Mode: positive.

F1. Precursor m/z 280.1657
80.0498 (4), 81.0475 (2), 86.0961 (4), 121.0757 (100, C7H9N2+), 122.0794 (10), 123.0900 (13), 132.1024 (2), 139.0859 (63, C7H11N2O+), 140.0884 (4), 149.0707 (45, C8H9N2O+), 150.0726 (5), 151.0517 (3), 152.0335 (4, C7H6NO3+), 163.0493 (12, C8H7N2O2+), 167.0804 (5, C8H11N2O2+), 181.0627 (2), 219.1148 (4), 223.0941 (2), 234.1606 (6), 235.1652 (2), 280.1662 (8, C14H22N3O3+ (precursor))
Assignment: C14H22N3O3+; most likely C14H21N3O3 as [M+H]+. No structure assigned. Likely class: Carboxylic acids and derivatives. Retention time: 3.1 min.
Candidates for C14H21N3O3 [M+H]+, with the chance of each: 6% Cc1nc(C)c(C(=O)NC(CC(C)C)C(=O)O)nc1C; 4% CCC(C)C(NC(=O)c1nc(C)c(C)nc1C)C(=O)O; 90% none of these

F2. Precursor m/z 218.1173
91.0538 (7, C7H7+), 103.0536 (49, C8H7+), 115.0538 (11, C9H7+), 117.0630 (4), 128.0623 (10, C10H8+•), 129.0690 (38, C10H9+ loss of C3H7NO2), 130.0648 (22, C9H8N+ loss of C4H8O2), 131.0489 (59, C9H7O+ loss of C4H9NO), 132.0493 (3), 140.0500 (5), 141.0682 (5), 142.0764 (15), 143.0821 (4), 144.0804 (18, C10H10N+ loss of C3H6O2), 153.0679 (5), 155.0599 (3), 155.0844 (5, C12H11+ loss of CH5NO2), 157.0894 (7), 158.0953 (20, C11H12N+ loss of C2H4O2), 170.0955 (22, C12H12N+ loss of CH4O2), 171.1003 (4), 172.0748 (6, C11H10NO+ loss of C2H6O), 172.1117 (100, C12H14N+ loss of CH2O2), 173.1162 (10), 182.0958 (6), 200.1061 (43, C13H14NO+ loss of H2O), 201.1087 (7), 218.1182 (16, C13H16NO2+ (precursor))
Assignment: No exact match. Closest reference: 2-hydroxy-1-phenyl-5,6,7,8-tetrahydropyrrolizin-3-one, O=C1C(=O)N2CCCC2C1c1ccccc1 ([M+H]+ 216.1019), shifted by +2.0157 (+H2). That gives C13H15NO2 ([M+H]+). The link is tentative. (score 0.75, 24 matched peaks). Retention time: 3.2 min.

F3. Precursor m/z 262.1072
156.0803 (6, C11H10N+), 160.0397 (3), 170.0587 (2), 173.0479 (3), 173.0831 (9), 183.0675 (3), 184.0755 (46, C12H10NO+ loss of C2H6O3), 185.0812 (12), 188.0702 (3), 200.0705 (3), 201.0428 (5), 201.0782 (31, C12H11NO2+•), 202.0824 (5), 212.0704 (100, C13H10NO2+ loss of CH6O2), 213.0753 (17), 216.0656 (19, C12H10NO3+ loss of C2H6O), 216.1014 (27, C13H14NO2+ loss of CH2O2), 217.0705 (3), 217.1044 (3), 229.0728 (21, C13H11NO3+•), 230.0768 (4), 244.0966 (94, C14H14NO3+ loss of H2O), 245.1001 (12), 262.1071 (10, C14H16NO4+ (precursor))
Assignment: Best formula C14H15NO4 as [M+H]+; not identified further. Retention time: 3.2 min.

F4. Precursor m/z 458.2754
81.0697 (3), 84.0806 (3), 99.0434 (4, C5H7O2+), 101.0229 (6, C4H5O3+), 102.0906 (4, C5H12NO+), 123.1164 (13, C9H15+), 124.1197 (3), 129.0544 (11, C6H9O3+), 173.0800 (25, C8H13O4+), 174.0850 (2), 190.1068 (3), 230.1386 (100, C11H20NO4+), 231.1418 (12), 256.1543 (6, C13H22NO4+), 301.1790 (4), 313.2175 (3), 443.2779 (2), 458.2744 (10, C23H40NO8+ (precursor))
Assignment: C23H40NO8+; most likely C23H39NO8 as [M+H]+. No structure assigned. Likely class: Carboxylic acids and derivatives. Retention time: 3.4 min.
Candidates for C23H39NO8 [M+H]+, with the chance of each: 22% CCOC(=O)CCC(=O)OCCN1C(C)(C)CC(OC(=O)CCC(=O)OCC)CC1(C)C (in silico); 78% none of these

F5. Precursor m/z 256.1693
137.0947 (3), 152.0617 (24, C12H8+•), 153.0660 (3), 165.0696 (22), 166.0760 (10, C13H10+•), 167.0847 (100, C13H11+ loss of C4H11NO), 168.0884 (11)
Assignment: Composition C17H22NO+; not identified further. Likely class: Benzene and substituted derivatives. Retention time: 3.4 min.

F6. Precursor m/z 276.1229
156.0801 (5, C11H10N+), 170.0590 (3), 173.0461 (2), 173.0841 (8), 183.0681 (3), 184.0753 (36, C12H10NO+ loss of C3H8O3), 185.0816 (14), 188.0698 (4), 200.0705 (3), 201.0437 (5), 201.0774 (30, C12H11NO2+•), 202.0812 (5), 212.0706 (100, C13H10NO2+ loss of C2H8O2), 213.0745 (17), 216.0654 (19, C12H10NO3+ loss of C3H8O), 216.1014 (26, C13H14NO2+ loss of C2H4O2), 217.0699 (4), 217.1053 (4), 229.0728 (23, C13H11NO3+•), 230.0766 (4), 232.0964 (5, C13H14NO3+ loss of C2H4O), 244.0968 (84, C14H14NO3+ loss of CH4O), 245.0999 (11), 276.1228 (6, C15H18NO4+ (precursor))
Assignment: Formula only (level 4): C15H17NO4, [M+H]+. Retention time: 3.4 min.

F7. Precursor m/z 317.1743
95.0486 (17, C6H7O+), 119.0847 (18, C9H11+), 123.0786 (13), 133.0996 (13), 135.0800 (12, C9H11O+), 147.0798 (16, C10H11O+), 147.1163 (16, C11H15+), 149.0589 (15, C9H9O2+), 157.1003 (21, C12H13+), 159.0793 (31, C11H11O+), 159.1168 (12, C12H15+), 161.0959 (27, C11H13O+), 169.1020 (15), 171.1148 (18), 173.0951 (42, C12H13O+), 175.1108 (17, C12H15O+), 183.1162 (17, C14H15+), 185.1316 (16, C14H17+), 197.0950 (19, C14H13O+), 198.1029 (16, C14H14O+•), 211.1117 (61, C15H15O+), 212.1157 (12), 213.1272 (100, C15H17O+), 214.1309 (20), 239.1423 (32, C17H19O+ loss of C2H6O3), 257.1530 (45, C17H21O2+ loss of C2H4O2), 299.1639 (13, C19H23O3+ loss of H2O), 317.1759 (26, C19H25O4+ (precursor))
Assignment: Composition C19H25O4+; not identified further. Retention time: 3.4 min.

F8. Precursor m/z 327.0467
107.0490 (6, C7H7O+), 111.0549 (36, C5H7N2O+), 112.0577 (4), 119.0482 (6, C8H7O+), 132.0803 (3, C9H10N+), 133.0625 (3), 134.0598 (9, C8H8NO+), 142.0657 (5), 144.0436 (5, C9H6NO+), 146.0594 (2, C9H8NO+), 148.0764 (3), 160.0754 (12, C10H10NO+), 162.0550 (5, C9H8NO2+), 169.0587 (4), 170.0600 (3, C11H8NO+), 174.0913 (4, C11H12NO+), 189.1021 (7, C11H13N2O+), 199.0867 (8, C12H11N2O+), 200.0692 (5, C12H10NO2+), 201.1028 (4), 205.0958 (2), 217.0976 (31), 218.0994 (2), 227.0816 (46, C13H11N2O2+ loss of H4O2S2), 228.0835 (7), 245.0921 (100, C13H13N2O3+ loss of H2OS2), 246.0955 (12), 263.1031 (12)
Assignment: Tentative: Gliotoxin (C13H14N2O4S2, [M+H]+), CN1C(=O)C23CC4=CC=CC(O)C4N2C(=O)C1(CO)SS3, or a close isomer. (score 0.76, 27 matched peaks). Retention time: 3.4 min.

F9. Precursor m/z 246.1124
118.0411 (6), 129.0686 (2), 130.0655 (3), 131.0842 (3), 143.0832 (2), 144.0805 (4, C10H10N+), 145.0285 (18, C9H5O2+), 146.0328 (2), 156.0816 (6), 157.0891 (9), 158.0950 (4), 162.0294 (3), 172.1109 (3), 184.0753 (100, C12H10NO+ loss of C2H6O2), 185.0822 (44, C12H11NO+•), 186.0882 (8), 189.0424 (5), 200.1054 (3), 202.0484 (12, C11H8NO3+ loss of C3H8), 202.0850 (7, C12H12NO2+ loss of C2H4O), 203.0566 (4), 213.0774 (13, C13H11NO2+•), 214.0862 (8, C13H12NO2+ loss of CH4O), 215.0896 (2), 228.1017 (83, C14H14NO2+ loss of H2O), 229.1053 (12), 231.0882 (15, C13H13NO3+•), 246.1126 (25, C14H16NO3+ (precursor))
Assignment: Formula only (level 4): ion C14H16NO3+; adduct uncertain. Retention time: 3.5 min.

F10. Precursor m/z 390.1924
108.0540 (3), 130.0641 (6, C9H8N+), 149.0242 (3), 162.0293 (4, C7H4N3O2+), 163.0608 (4, C7H7N4O+), 165.0759 (6, C7H9N4O+), 183.1023 (2), 191.0563 (6, C8H7N4O2+), 192.0637 (15, C8H8N4O2+•), 193.0714 (100, C8H9N4O2+), 194.0737 (11), 198.1273 (15, C14H16N+), 199.1301 (3), 239.1231 (3), 322.1301 (37), 323.1319 (10), 334.1296 (2, C18H16N5O2+ loss of C4H8), 390.1924 (16, C22H24N5O2+ (precursor))
Assignment: Putatively Roquefortine C (C22H23N5O2, [M+H]+): C=CC(C)(C)C12CC3C(O)=NC(=Cc4cnc[nH]4)C(=O)N3C1Nc1ccccc12. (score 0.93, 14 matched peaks). Retention time: 3.5 min.

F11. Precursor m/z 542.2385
106.0279 (3, C6H4NO+), 122.0597 (4, C7H8NO+), 145.1002 (2, C11H13+), 148.0386 (36, C8H6NO2+), 149.0420 (2), 161.0952 (3, C11H13O+), 185.1318 (3, C14H17+), 190.0488 (4, C10H8NO3+), 202.0498 (36, C11H8NO3+), 202.1341 (3), 203.0543 (5), 203.1425 (6, C14H19O+), 215.1428 (2), 239.1437 (4), 242.0810 (2, C14H12NO3+), 257.1544 (2), 265.1222 (8, C18H17O2+), 266.1243 (2), 270.0771 (2), 283.1326 (7, C18H19O3+), 318.1127 (4), 330.1125 (2), 386.1764 (4), 404.1855 (4, C25H26NO4+), 422.1961 (2), 524.2260 (5, C29H34NO8+ loss of H2O), 525.2305 (2), 542.2388 (100, C29H36NO9+ (precursor))
Assignment: C29H35NO9, [M+H]+: 7-deacetylpyripyropene A or an isomer (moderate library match). CC(=O)OCC1(C)C(OC(C)=O)CCC2(C)C1CC(O)C1(C)Oc3cc(-c4cccnc4)oc(=O)c3C(O)C21. Belongs to Lipids and lipid-like molecules / Steroids and steroid derivatives. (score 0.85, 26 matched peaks). Retention time: 3.6 min.

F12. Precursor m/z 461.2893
85.0651 (5, C5H9O+), 113.0600 (10, C6H9O2+), 131.0847 (6, C10H11+), 147.0800 (5, C10H11O+), 149.0961 (20, C10H13O+), 161.0961 (5, C11H13O+), 173.0949 (5, C12H13O+), 237.1633 (7, C18H21+), 247.1470 (6, C19H19+), 249.1638 (4, C19H21+), 255.1747 (6), 265.1586 (31), 266.1620 (6), 267.1741 (23, C19H23O+), 283.1691 (32, C19H23O2+), 284.1705 (6), 285.1843 (4, C19H25O2+), 295.2043 (4, C21H27O+), 301.1798 (100, C19H25O3+), 302.1832 (19), 313.2153 (7, C21H29O2+), 367.2254 (4), 385.2364 (9, C24H33O4+ loss of C3H8O2), 407.2576 (5, C27H35O3+ loss of 3 H2O), 425.2705 (6), 443.2785 (16, C27H39O5+ loss of H2O), 444.2834 (4), 445.2983 (4)
Assignment: Composition C27H41O6+; not identified further. Retention time: 3.6 min.

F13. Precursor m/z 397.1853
145.1005 (8, C11H13+), 157.1006 (11, C12H13+), 169.1001 (16, C13H13+), 171.1172 (9), 172.0865 (10, C12H12O+•), 173.0955 (8, C12H13O+), 183.1163 (65, C14H15+), 184.1215 (11), 185.1317 (18, C14H17+), 197.1311 (12, C15H17+), 199.1114 (22, C14H15O+), 199.1453 (11), 209.0952 (7, C15H13O+), 213.1263 (19, C15H17O+), 227.1079 (9), 227.1427 (100, C16H19O+), 228.1465 (18), 229.1216 (9, C15H17O2+), 231.1378 (13, C15H19O2+), 241.1582 (22, C17H21O+), 245.1176 (28), 245.1521 (14, C16H21O2+), 255.1372 (11, C17H19O2+), 259.1676 (8, C17H23O2+), 269.1537 (14, C18H21O2+), 273.1488 (12), 287.1628 (9, C18H23O3+), 315.1612 (11)
Assignment: C20H29O8+; most likely C20H28O8 as [M+H]+. No structure assigned. Retention time: 3.7 min.

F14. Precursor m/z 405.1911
111.0793 (17, C7H11O+), 119.0477 (18, C8H7O+), 123.0797 (16), 125.0229 (74, C6H5O3+), 139.0386 (100, C7H7O3+), 143.0864 (18), 145.0642 (21, C10H9O+), 147.0456 (15), 153.0559 (19), 165.0550 (15), 167.0689 (20, C9H11O3+), 171.0816 (23), 175.1134 (15), 179.0689 (23, C10H11O3+), 189.0907 (20, C12H13O2+), 191.0692 (39, C11H11O3+), 199.0734 (17), 205.0864 (17), 217.0863 (31), 219.1022 (27), 231.1013 (87, C14H15O3+), 232.1038 (22), 245.0798 (17, C14H13O4+), 259.0952 (58, C15H15O4+), 277.1081 (25), 299.1304 (15), 403.2108 (25), 405.1904 (62, C22H29O7+ (precursor))
Assignment: C22H29O7+; most likely C22H28O7 as [M+H]+. No structure assigned. Retention time: 3.7 min.
Candidates for C22H28O7 [M+H]+, with the chance of each: 12% Asteltoxin C, COc1cc(=O)oc(C=CC=CC=CC2OC3OC(C)C(C)(O)C3(C)C2O)c1C; 88% none of these

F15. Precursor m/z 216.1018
81.0690 (2), 105.0700 (2), 115.0542 (9, C9H7+), 123.0772 (5), 128.0601 (6), 131.0508 (3), 142.0638 (8, C10H8N+ loss of C3H6O2), 143.0832 (2), 154.0667 (4), 155.0730 (7), 156.0753 (2), 157.0906 (4), 168.0793 (10, C12H10N+ loss of CH4O2), 169.0858 (3), 170.0603 (46, C11H8NO+ loss of C2H6O), 170.0965 (100, C12H12N+ loss of CH2O2), 171.0626 (5), 171.0966 (11), 183.0663 (3), 198.0911 (64, C13H12NO+ loss of H2O), 199.0932 (7)
Assignment: Composition C13H14NO2+; not identified further. Retention time: 3.8 min.

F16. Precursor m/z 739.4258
85.0287 (27, C4H5O2+), 123.0420 (20), 129.0546 (35, C6H9O3+), 147.0641 (40, C6H11O4+), 157.1022 (11), 193.0836 (14), 209.0786 (12), 213.0760 (10), 223.0930 (11), 253.1950 (100, C19H25+), 254.1993 (23), 255.1171 (13), 271.2068 (36), 353.2283 (16), 377.2852 (14), 379.1727 (20, C20H27O7+), 381.1897 (10, C20H29O7+), 385.1859 (10, C19H29O8+), 395.1925 (10), 397.1844 (12, C20H29O8+), 409.2569 (29, C23H37O6+), 411.2685 (12), 413.1798 (19, C20H29O9+), 579.3097 (24), 580.3199 (16, C31H48O10+•), 663.3730 (16, C36H55O11+ loss of C3H8O2), 721.4168 (36), 722.4180 (33, C39H62O12+•)
Assignment: Composition C39H63O13+; not identified further. Likely class: Steroids and steroid derivatives. Retention time: 3.8 min.
Candidates for C39H62O13 [M+H]+, with the chance of each: 7% CC1OC(OC2C(OC3CCC4(C)C(=CCC5C4CCC4(C)C5CC5OC6(CCC(C)(CO)O6)C(C)C54)C3)OC(CO)C(O)C2O)C(O)C(O)C1O; 6% CC1OC(OC2C(OC3CCC4(C)C(=CCC5C4CCC4(C)C5CC5OC6(CCC(CO)CO6)C(C)C54)C3)OC(CO)C(O)C2O)C(O)C(O)C1O; 87% none of these

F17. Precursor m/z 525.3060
86.0963 (43, C5H12N+), 103.0535 (6, C8H7+), 120.0805 (100, C8H10N+), 121.0828 (13), 123.0411 (12), 123.0791 (8), 166.0827 (15), 185.1641 (24, C10H21N2O+), 186.1669 (7), 193.0778 (9), 209.0775 (12), 213.1578 (7), 219.1492 (78, C13H19N2O+), 220.1534 (10), 225.1073 (7), 233.1639 (83, C14H21N2O+), 234.1673 (22), 247.1454 (40), 248.1465 (11), 261.1591 (35, C15H21N2O2+), 265.1546 (20, C14H21N2O3+), 267.1188 (7), 279.1196 (7), 279.1678 (22), 293.1339 (7), 295.1506 (8), 311.1484 (8, C17H19N4O2+), 390.1930 (8)
Assignment: C29H41N4O5+; most likely C29H40N4O5 as [M+H]+. No structure assigned. Retention time: 3.8 min.

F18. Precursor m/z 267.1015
91.0539 (49, C7H7+), 92.0569 (4), 105.0335 (17, C7H5O+), 115.0533 (36, C9H7+), 116.0566 (4), 117.0701 (5, C9H9+), 128.0605 (3), 133.0648 (3), 143.0475 (2), 165.0680 (2), 178.0764 (25, C14H10+•), 179.0835 (13), 190.0762 (3), 193.1012 (100, C15H13+ loss of C2H2O3), 194.1042 (12), 202.0773 (14, C16H10+•), 203.0848 (56, C16H11+ loss of CH2O2 + H2O), 204.0901 (15), 205.1010 (19, C16H13+ loss of CH2O3), 221.0963 (43), 222.0993 (6), 231.0810 (28), 232.0840 (5)
Assignment: Composition C17H15O3+; not identified further. Retention time: 4.0 min.

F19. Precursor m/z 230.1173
115.0540 (5, C9H7+), 128.0599 (2), 142.0647 (8, C10H8N+ loss of C4H8O2), 154.0645 (3), 155.0722 (5), 156.0791 (4), 157.0868 (2), 168.0808 (5, C12H10N+ loss of C2H6O2), 169.0865 (2), 170.0594 (42, C11H8NO+ loss of C3H8O), 170.0959 (100, C12H12N+ loss of C2H4O2), 171.0630 (4), 171.0991 (10), 184.0729 (3), 198.0914 (50, C13H12NO+ loss of CH4O), 199.0953 (6), 213.0776 (5)
Assignment: Composition C14H16NO2+; not identified further. Retention time: 4.0 min.

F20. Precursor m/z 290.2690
85.0645 (5, C5H9O+), 88.0754 (23, C4H10NO+), 95.0864 (6), 99.0463 (6), 106.0880 (8), 109.0622 (5), 118.0863 (16, C5H12NO2+), 119.0853 (7, C9H11+), 122.0810 (8, C4H12NO3+), 123.0804 (17), 126.1001 (6), 162.1293 (4), 163.1106 (8), 169.0849 (8), 175.1108 (5), 177.1263 (5), 179.1085 (5), 182.0985 (4), 191.1016 (5), 197.0762 (9), 201.1257 (4), 219.0903 (5), 242.2471 (100, C15H32NO+ loss of CH4O2), 243.2541 (31), 271.0619 (6), 272.2540 (8), 288.2912 (10), 290.2697 (44, C16H36NO3+ (precursor))
Assignment: Composition C16H36NO3+; not identified further. Retention time: 4.1 min.

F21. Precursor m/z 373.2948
81.0701 (32, C6H9+), 83.0857 (23, C6H11+), 93.0695 (29, C7H9+), 95.0489 (16, C6H7O+), 95.0849 (73, C7H11+), 97.0283 (17, C5H5O2+), 105.0694 (23, C8H9+), 107.0847 (31, C8H11+), 109.1006 (100, C8H13+), 111.1162 (23, C8H15+), 113.0585 (25, C6H9O2+), 119.0853 (42, C9H11+), 121.1008 (53, C9H13+), 123.0791 (14), 123.1155 (72, C9H15+), 125.1321 (14, C9H17+), 133.1007 (48, C10H13+), 135.1165 (52, C10H15+), 137.1314 (41, C10H17+), 147.1160 (28, C11H15+), 149.1322 (40, C11H17+), 151.1474 (23, C11H19+), 161.1330 (44), 163.1478 (26, C12H19+), 175.1478 (25, C13H19+), 179.1072 (27), 259.2426 (15), 371.2189 (19)
Assignment: C21H41O5+; most likely C21H40O5 as [M+H]+. No structure assigned. Retention time: 4.2 min.

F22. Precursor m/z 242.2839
71.0851 (5, C5H11+), 130.1584 (12, C8H20N+), 131.1624 (1), 242.2842 (100, C16H36N+ (precursor))
Assignment: Composition C16H36N+; not identified further. Likely class: Organonitrogen compounds. Retention time: 4.3 min.

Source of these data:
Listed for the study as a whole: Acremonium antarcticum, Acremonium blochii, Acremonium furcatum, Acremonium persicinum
Acquired on: impact HD
Study design: Fungal isolates from a culture collection were grown on a Cheerios-based medium and profiled by LC-MS/MS for molecular networking. The runs include many fungal isolates, medium-only Cheerios controls, blanks and pooled QC.
Preparation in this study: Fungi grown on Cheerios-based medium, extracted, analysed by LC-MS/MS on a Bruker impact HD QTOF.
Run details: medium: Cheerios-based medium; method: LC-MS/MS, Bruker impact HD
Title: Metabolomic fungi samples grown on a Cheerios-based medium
Keywords: Metabolomic, fungi, Microbes, Cheerios
